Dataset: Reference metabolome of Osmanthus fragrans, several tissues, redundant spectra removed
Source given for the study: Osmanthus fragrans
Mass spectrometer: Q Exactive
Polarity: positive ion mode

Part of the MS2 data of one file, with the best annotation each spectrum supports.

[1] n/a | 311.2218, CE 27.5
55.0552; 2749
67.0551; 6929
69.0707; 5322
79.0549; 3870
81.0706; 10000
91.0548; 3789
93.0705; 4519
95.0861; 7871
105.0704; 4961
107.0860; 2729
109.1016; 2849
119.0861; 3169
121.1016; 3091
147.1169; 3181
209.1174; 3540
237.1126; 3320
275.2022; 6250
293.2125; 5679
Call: Ion formula C18H31O4+; adduct and structure open.
Assigned peaks: 55.0552 C4H7+; 67.0551 C5H7+; 69.0707 C5H9+; 79.0549 C6H7+; 81.0706 C6H9+; 91.0548 C7H7+; 93.0705 C7H9+; 95.0861 C7H11+; 105.0704 C8H9+; 107.0860 C8H11+; 109.1016 C8H13+; 119.0861 C9H11+; 121.1016 C9H13+; 147.1169 C11H15+; 209.1174 C12H17O3+; 275.2022 C18H27O2+ (2 H2O lost); 293.2125 C18H29O3+ (H2O lost)

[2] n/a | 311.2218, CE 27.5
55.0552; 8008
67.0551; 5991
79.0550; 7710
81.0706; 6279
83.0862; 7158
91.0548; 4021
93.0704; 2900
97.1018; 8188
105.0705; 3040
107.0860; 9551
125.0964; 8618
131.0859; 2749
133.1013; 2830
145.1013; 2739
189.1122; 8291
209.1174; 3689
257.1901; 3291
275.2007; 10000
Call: Ion formula C18H31O4+; adduct and structure open. Class: Fatty Acyls.
Assigned peaks: 55.0552 C4H7+; 67.0551 C5H7+; 79.0550 C6H7+; 81.0706 C6H9+; 83.0862 C6H11+; 91.0548 C7H7+; 93.0704 C7H9+; 97.1018 C7H13+; 105.0705 C8H9+; 107.0860 C8H11+; 125.0964 C8H13O+; 131.0859 C10H11+; 133.1013 C10H13+; 145.1013 C11H13+; 189.1122 C9H17O4+; 209.1174 C12H17O3+; 257.1901 C18H25O+ (3 H2O lost); 275.2007 C18H27O2+ (2 H2O lost)

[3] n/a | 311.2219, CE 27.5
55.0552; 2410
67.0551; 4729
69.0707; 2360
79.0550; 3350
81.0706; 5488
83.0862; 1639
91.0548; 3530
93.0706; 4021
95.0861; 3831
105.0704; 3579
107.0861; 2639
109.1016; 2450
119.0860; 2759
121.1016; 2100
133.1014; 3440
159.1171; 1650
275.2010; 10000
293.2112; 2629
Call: Ion formula C18H31O4+; adduct and structure open.
Assigned peaks: 55.0552 C4H7+; 67.0551 C5H7+; 69.0707 C5H9+; 79.0550 C6H7+; 81.0706 C6H9+; 83.0862 C6H11+; 91.0548 C7H7+; 93.0706 C7H9+; 95.0861 C7H11+; 105.0704 C8H9+; 107.0861 C8H11+; 109.1016 C8H13+; 119.0860 C9H11+; 121.1016 C9H13+; 133.1014 C10H13+; 159.1171 C12H15+; 275.2010 C18H27O2+ (2 H2O lost); 293.2112 C18H29O3+ (H2O lost)

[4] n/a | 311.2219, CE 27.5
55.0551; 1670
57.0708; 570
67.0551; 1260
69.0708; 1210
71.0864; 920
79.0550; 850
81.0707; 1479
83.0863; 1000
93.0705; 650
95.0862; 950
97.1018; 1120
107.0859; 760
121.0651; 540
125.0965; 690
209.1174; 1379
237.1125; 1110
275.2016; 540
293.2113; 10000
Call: Ion formula C18H31O4+; adduct and structure open.
Assigned peaks: 55.0551 C4H7+; 57.0708 C4H9+; 67.0551 C5H7+; 69.0708 C5H9+; 71.0864 C5H11+; 79.0550 C6H7+; 81.0707 C6H9+; 83.0863 C6H11+; 93.0705 C7H9+; 95.0862 C7H11+; 97.1018 C7H13+; 107.0859 C8H11+; 121.0651 C8H9O+; 125.0965 C8H13O+; 209.1174 C12H17O3+; 275.2016 C18H27O2+ (2 H2O lost); 293.2113 C18H29O3+ (H2O lost)

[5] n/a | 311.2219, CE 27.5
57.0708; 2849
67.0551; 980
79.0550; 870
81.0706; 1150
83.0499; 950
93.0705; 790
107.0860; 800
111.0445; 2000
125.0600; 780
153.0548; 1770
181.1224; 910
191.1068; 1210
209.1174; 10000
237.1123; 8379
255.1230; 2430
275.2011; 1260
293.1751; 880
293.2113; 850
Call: Ion formula C18H31O4+; adduct and structure open.
Assigned peaks: 57.0708 C4H9+; 67.0551 C5H7+; 79.0550 C6H7+; 81.0706 C6H9+; 83.0499 C5H7O+; 93.0705 C7H9+; 107.0860 C8H11+; 111.0445 C6H7O2+; 125.0600 C7H9O2+; 153.0548 C8H9O3+; 181.1224 C11H17O2+; 209.1174 C12H17O3+; 275.2011 C18H27O2+ (2 H2O lost); 293.2113 C18H29O3+ (H2O lost)

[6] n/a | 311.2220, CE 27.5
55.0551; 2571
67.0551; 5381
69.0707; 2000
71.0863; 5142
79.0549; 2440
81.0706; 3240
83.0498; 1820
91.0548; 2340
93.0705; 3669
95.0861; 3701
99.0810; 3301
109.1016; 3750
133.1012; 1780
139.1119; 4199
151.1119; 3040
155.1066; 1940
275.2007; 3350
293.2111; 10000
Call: Ion formula C18H31O4+; adduct and structure open.
Assigned peaks: 55.0551 C4H7+; 67.0551 C5H7+; 69.0707 C5H9+; 71.0863 C5H11+; 79.0549 C6H7+; 81.0706 C6H9+; 83.0498 C5H7O+; 91.0548 C7H7+; 93.0705 C7H9+; 95.0861 C7H11+; 99.0810 C6H11O+; 109.1016 C8H13+; 133.1012 C10H13+; 139.1119 C9H15O+; 151.1119 C10H15O+; 155.1066 C9H15O2+; 275.2007 C18H27O2+ (2 H2O lost); 293.2111 C18H29O3+ (H2O lost)

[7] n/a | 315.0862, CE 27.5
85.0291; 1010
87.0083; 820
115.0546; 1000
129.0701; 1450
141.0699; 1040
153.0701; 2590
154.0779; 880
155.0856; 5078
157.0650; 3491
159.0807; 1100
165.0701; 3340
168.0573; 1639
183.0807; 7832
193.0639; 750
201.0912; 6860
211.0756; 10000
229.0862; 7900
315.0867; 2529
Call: Ion formula C17H15O6+; adduct and structure open.
Assigned peaks: 85.0291 C4H5O2+; 87.0083 C3H3O3+; 115.0546 C9H7+; 129.0701 C10H9+; 141.0699 C11H9+; 153.0701 C12H9+; 155.0856 C12H11+; 157.0650 C11H9O+; 159.0807 C11H11O+; 165.0701 C13H9+; 168.0573 C12H8O+•; 183.0807 C13H11O+; 201.0912 C13H13O2+; 211.0756 C14H11O2+; 229.0862 C14H13O3+ (C3H2O3 lost); 315.0867 C17H15O6+ precursor

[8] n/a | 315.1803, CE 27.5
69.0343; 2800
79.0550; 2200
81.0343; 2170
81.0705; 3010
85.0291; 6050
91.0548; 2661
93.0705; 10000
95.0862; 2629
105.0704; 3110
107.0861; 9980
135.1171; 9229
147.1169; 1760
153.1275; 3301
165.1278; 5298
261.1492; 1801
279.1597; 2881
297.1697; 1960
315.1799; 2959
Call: Ion formula C16H27O6+; adduct and structure open.
Assigned peaks: 69.0343 C4H5O+; 79.0550 C6H7+; 81.0343 C5H5O+; 81.0705 C6H9+; 85.0291 C4H5O2+; 91.0548 C7H7+; 93.0705 C7H9+; 95.0862 C7H11+; 105.0704 C8H9+; 107.0861 C8H11+; 135.1171 C10H15+; 147.1169 C11H15+; 153.1275 C10H17O+; 165.1278 C11H17O+; 261.1492 C16H21O3+ (3 H2O lost); 279.1597 C16H23O4+ (2 H2O lost); 297.1697 C16H25O5+ (H2O lost); 315.1799 C16H27O6+ precursor

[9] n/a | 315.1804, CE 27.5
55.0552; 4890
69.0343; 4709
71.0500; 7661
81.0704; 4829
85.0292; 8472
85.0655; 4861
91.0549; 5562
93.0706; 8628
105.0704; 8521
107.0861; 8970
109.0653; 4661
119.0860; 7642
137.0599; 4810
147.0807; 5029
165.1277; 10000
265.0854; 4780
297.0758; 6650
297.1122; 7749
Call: Ion formula C16H27O6+; adduct and structure open.
Assigned peaks: 55.0552 C4H7+; 69.0343 C4H5O+; 71.0500 C4H7O+; 81.0704 C6H9+; 85.0292 C4H5O2+; 85.0655 C5H9O+; 91.0549 C7H7+; 93.0706 C7H9+; 105.0704 C8H9+; 107.0861 C8H11+; 109.0653 C7H9O+; 119.0860 C9H11+; 137.0599 C8H9O2+; 147.0807 C10H11O+; 165.1277 C11H17O+

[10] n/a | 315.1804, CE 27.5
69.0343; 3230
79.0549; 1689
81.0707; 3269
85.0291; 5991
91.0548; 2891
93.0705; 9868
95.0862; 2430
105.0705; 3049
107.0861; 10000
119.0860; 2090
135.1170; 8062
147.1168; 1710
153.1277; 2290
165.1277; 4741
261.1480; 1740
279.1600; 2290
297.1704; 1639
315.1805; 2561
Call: Ion formula C16H27O6+; adduct and structure open.
Assigned peaks: 69.0343 C4H5O+; 79.0549 C6H7+; 81.0707 C6H9+; 85.0291 C4H5O2+; 91.0548 C7H7+; 93.0705 C7H9+; 95.0862 C7H11+; 105.0705 C8H9+; 107.0861 C8H11+; 119.0860 C9H11+; 135.1170 C10H15+; 147.1168 C11H15+; 153.1277 C10H17O+; 165.1277 C11H17O+; 279.1600 C16H23O4+ (2 H2O lost); 297.1704 C16H25O5+ (H2O lost); 315.1805 C16H27O6+ precursor

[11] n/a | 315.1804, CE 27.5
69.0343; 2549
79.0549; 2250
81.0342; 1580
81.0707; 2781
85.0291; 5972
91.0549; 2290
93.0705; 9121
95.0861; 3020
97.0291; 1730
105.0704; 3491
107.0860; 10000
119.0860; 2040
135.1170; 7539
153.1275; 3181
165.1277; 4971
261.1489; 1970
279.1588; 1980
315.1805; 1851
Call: Ion formula C16H27O6+; adduct and structure open.
Assigned peaks: 69.0343 C4H5O+; 79.0549 C6H7+; 81.0342 C5H5O+; 81.0707 C6H9+; 85.0291 C4H5O2+; 91.0549 C7H7+; 93.0705 C7H9+; 95.0861 C7H11+; 97.0291 C5H5O2+; 105.0704 C8H9+; 107.0860 C8H11+; 119.0860 C9H11+; 135.1170 C10H15+; 153.1275 C10H17O+; 165.1277 C11H17O+; 261.1489 C16H21O3+ (3 H2O lost); 279.1588 C16H23O4+ (2 H2O lost); 315.1805 C16H27O6+ precursor

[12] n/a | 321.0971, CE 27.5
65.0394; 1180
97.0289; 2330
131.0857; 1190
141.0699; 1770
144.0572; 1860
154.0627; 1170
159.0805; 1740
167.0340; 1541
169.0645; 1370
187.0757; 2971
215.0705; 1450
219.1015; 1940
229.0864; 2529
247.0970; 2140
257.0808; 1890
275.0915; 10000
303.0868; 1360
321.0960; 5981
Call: C16H17O7+; most likely C16H16O7 as [M+H]+. No structure assigned.
Assigned peaks: 65.0394 C5H5+; 97.0289 C5H5O2+; 131.0857 C10H11+; 141.0699 C11H9+; 144.0572 C10H8O+•; 154.0627 C8H10O3+•; 159.0805 C11H11O+; 167.0340 C8H7O4+; 169.0645 C12H9O+; 187.0757 C12H11O2+; 215.0705 C13H11O3+; 219.1015 C13H15O3+; 229.0864 C14H13O3+ (C2H4O4 lost); 247.0970 C14H15O4+ (C2H2O3 lost); 257.0808 C15H13O4+ (CH2O2 + H2O lost); 275.0915 C15H15O5+ (CH2O2 lost); 303.0868 C16H15O6+ (H2O lost); 321.0960 C16H17O7+ precursor

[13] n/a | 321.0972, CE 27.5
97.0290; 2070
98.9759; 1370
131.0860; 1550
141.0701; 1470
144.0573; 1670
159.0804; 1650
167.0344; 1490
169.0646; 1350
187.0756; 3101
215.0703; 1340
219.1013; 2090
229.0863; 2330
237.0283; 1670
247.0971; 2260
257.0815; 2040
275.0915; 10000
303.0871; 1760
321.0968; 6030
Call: C16H17O7+; most likely C16H16O7 as [M+H]+. No structure assigned.
Assigned peaks: 97.0290 C5H5O2+; 131.0860 C10H11+; 141.0701 C11H9+; 144.0573 C10H8O+•; 159.0804 C11H11O+; 167.0344 C8H7O4+; 169.0646 C12H9O+; 187.0756 C12H11O2+; 215.0703 C13H11O3+; 219.1013 C13H15O3+; 229.0863 C14H13O3+ (C2H4O4 lost); 247.0971 C14H15O4+ (C2H2O3 lost); 257.0815 C15H13O4+ (CH2O2 + H2O lost); 275.0915 C15H15O5+ (CH2O2 lost); 303.0871 C16H15O6+ (H2O lost); 321.0968 C16H17O7+ precursor

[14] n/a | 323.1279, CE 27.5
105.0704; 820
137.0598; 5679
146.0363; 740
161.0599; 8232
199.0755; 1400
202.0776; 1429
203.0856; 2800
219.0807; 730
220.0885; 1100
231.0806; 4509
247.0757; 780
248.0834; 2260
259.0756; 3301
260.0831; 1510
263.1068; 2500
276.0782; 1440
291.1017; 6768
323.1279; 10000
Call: Ion formula C20H19O4+; adduct and structure open.
Assigned peaks: 105.0704 C8H9+; 137.0598 C8H9O2+; 161.0599 C10H9O2+; 199.0755 C13H11O2+; 202.0776 C16H10+•; 203.0856 C16H11+; 219.0807 C16H11O+; 220.0885 C16H12O+•; 231.0806 C17H11O+ (C3H8O3 lost); 247.0757 C17H11O2+ (C3H8O2 lost); 248.0834 C17H12O2+•; 259.0756 C18H11O2+ (C2H8O2 lost); 260.0831 C18H12O2+•; 263.1068 C18H15O2+ (C2H4O2 lost); 276.0782 C18H12O3+•; 291.1017 C19H15O3+ (CH4O lost); 323.1279 C20H19O4+ precursor

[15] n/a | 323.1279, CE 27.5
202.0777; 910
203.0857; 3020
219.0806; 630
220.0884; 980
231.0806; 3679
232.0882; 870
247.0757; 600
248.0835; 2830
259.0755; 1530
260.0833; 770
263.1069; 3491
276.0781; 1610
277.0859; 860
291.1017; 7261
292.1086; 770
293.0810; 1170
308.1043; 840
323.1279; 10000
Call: Ion formula C20H19O4+; adduct and structure open.
Assigned peaks: 202.0777 C16H10+•; 203.0857 C16H11+; 219.0806 C16H11O+; 220.0884 C16H12O+•; 231.0806 C17H11O+ (C3H8O3 lost); 232.0882 C17H12O+•; 247.0757 C17H11O2+ (C3H8O2 lost); 248.0835 C17H12O2+•; 259.0755 C18H11O2+ (C2H8O2 lost); 260.0833 C18H12O2+•; 263.1069 C18H15O2+ (C2H4O2 lost); 276.0781 C18H12O3+•; 277.0859 C18H13O3+ (C2H6O lost); 291.1017 C19H15O3+ (CH4O lost); 293.0810 C18H13O4+ (C2H6 lost); 308.1043 C19H16O4+•; 323.1279 C20H19O4+ precursor

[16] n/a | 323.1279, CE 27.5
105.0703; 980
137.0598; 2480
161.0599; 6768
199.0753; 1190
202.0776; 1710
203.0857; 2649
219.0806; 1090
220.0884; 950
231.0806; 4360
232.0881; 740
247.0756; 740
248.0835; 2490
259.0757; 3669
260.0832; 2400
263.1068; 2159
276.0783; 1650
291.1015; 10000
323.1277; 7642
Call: Ion formula C20H19O4+; adduct and structure open.
Assigned peaks: 105.0703 C8H9+; 137.0598 C8H9O2+; 161.0599 C10H9O2+; 199.0753 C13H11O2+; 202.0776 C16H10+•; 203.0857 C16H11+; 219.0806 C16H11O+; 231.0806 C17H11O+ (C3H8O3 lost); 247.0756 C17H11O2+ (C3H8O2 lost); 248.0835 C17H12O2+•; 259.0757 C18H11O2+ (C2H8O2 lost); 260.0832 C18H12O2+•; 263.1068 C18H15O2+ (C2H4O2 lost); 276.0783 C18H12O3+•; 291.1015 C19H15O3+ (CH4O lost); 323.1277 C20H19O4+ precursor

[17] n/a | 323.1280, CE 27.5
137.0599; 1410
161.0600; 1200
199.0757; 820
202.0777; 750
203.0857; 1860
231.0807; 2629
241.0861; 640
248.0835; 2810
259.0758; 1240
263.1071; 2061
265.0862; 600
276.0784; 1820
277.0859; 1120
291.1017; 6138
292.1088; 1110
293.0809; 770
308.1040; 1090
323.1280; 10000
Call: Ion formula C20H19O4+; adduct and structure open.
Assigned peaks: 137.0599 C8H9O2+; 161.0600 C10H9O2+; 199.0757 C13H11O2+; 202.0777 C16H10+•; 203.0857 C16H11+; 231.0807 C17H11O+ (C3H8O3 lost); 241.0861 C15H13O3+ (C5H6O lost); 248.0835 C17H12O2+•; 259.0758 C18H11O2+ (C2H8O2 lost); 263.1071 C18H15O2+ (C2H4O2 lost); 265.0862 C17H13O3+ (C3H6O lost); 276.0784 C18H12O3+•; 277.0859 C18H13O3+ (C2H6O lost); 291.1017 C19H15O3+ (CH4O lost); 293.0809 C18H13O4+ (C2H6 lost); 323.1280 C20H19O4+ precursor

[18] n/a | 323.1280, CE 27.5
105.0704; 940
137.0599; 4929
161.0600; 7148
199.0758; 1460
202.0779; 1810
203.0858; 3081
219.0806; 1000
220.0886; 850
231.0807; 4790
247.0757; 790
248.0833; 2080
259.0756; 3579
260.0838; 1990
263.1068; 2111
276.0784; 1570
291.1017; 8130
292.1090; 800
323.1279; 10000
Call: Ion formula C20H19O4+; adduct and structure open.
Assigned peaks: 105.0704 C8H9+; 137.0599 C8H9O2+; 161.0600 C10H9O2+; 199.0758 C13H11O2+; 202.0779 C16H10+•; 203.0858 C16H11+; 219.0806 C16H11O+; 220.0886 C16H12O+•; 231.0807 C17H11O+ (C3H8O3 lost); 247.0757 C17H11O2+ (C3H8O2 lost); 248.0833 C17H12O2+•; 259.0756 C18H11O2+ (C2H8O2 lost); 260.0838 C18H12O2+•; 263.1068 C18H15O2+ (C2H4O2 lost); 276.0784 C18H12O3+•; 291.1017 C19H15O3+ (CH4O lost); 323.1279 C20H19O4+ precursor

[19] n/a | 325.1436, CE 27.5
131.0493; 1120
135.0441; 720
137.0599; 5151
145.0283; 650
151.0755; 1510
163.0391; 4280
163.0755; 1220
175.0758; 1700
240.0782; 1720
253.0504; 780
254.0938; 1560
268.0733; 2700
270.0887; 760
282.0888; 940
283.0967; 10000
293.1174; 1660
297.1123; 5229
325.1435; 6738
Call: Ion formula C20H21O4+; adduct and structure open.
Assigned peaks: 131.0493 C9H7O+; 135.0441 C8H7O2+; 137.0599 C8H9O2+; 145.0283 C9H5O2+; 151.0755 C9H11O2+; 163.0391 C9H7O3+; 163.0755 C10H11O2+; 175.0758 C11H11O2+; 240.0782 C15H12O3+•; 253.0504 C15H9O4+ (C5H12 lost); 254.0938 C16H14O3+•; 268.0733 C16H12O4+•; 283.0967 C17H15O4+ (C3H6 lost); 293.1174 C19H17O3+ (CH4O lost); 297.1123 C18H17O4+ (C2H4 lost); 325.1435 C20H21O4+ precursor

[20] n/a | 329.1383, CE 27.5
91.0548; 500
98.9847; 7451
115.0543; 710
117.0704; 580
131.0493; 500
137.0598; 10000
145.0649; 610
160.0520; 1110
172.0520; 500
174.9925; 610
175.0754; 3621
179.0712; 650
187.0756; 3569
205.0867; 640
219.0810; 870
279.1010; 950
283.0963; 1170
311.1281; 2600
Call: Ion formula C19H21O5+; adduct and structure open.
Assigned peaks: 91.0548 C7H7+; 115.0543 C9H7+; 117.0704 C9H9+; 131.0493 C9H7O+; 137.0598 C8H9O2+; 145.0649 C10H9O+; 160.0520 C10H8O2+•; 175.0754 C11H11O2+; 179.0712 C10H11O3+; 187.0756 C12H11O2+; 205.0867 C12H13O3+; 219.0810 C16H11O+; 283.0963 C17H15O4+ (C2H6O lost); 311.1281 C19H19O4+ (H2O lost)
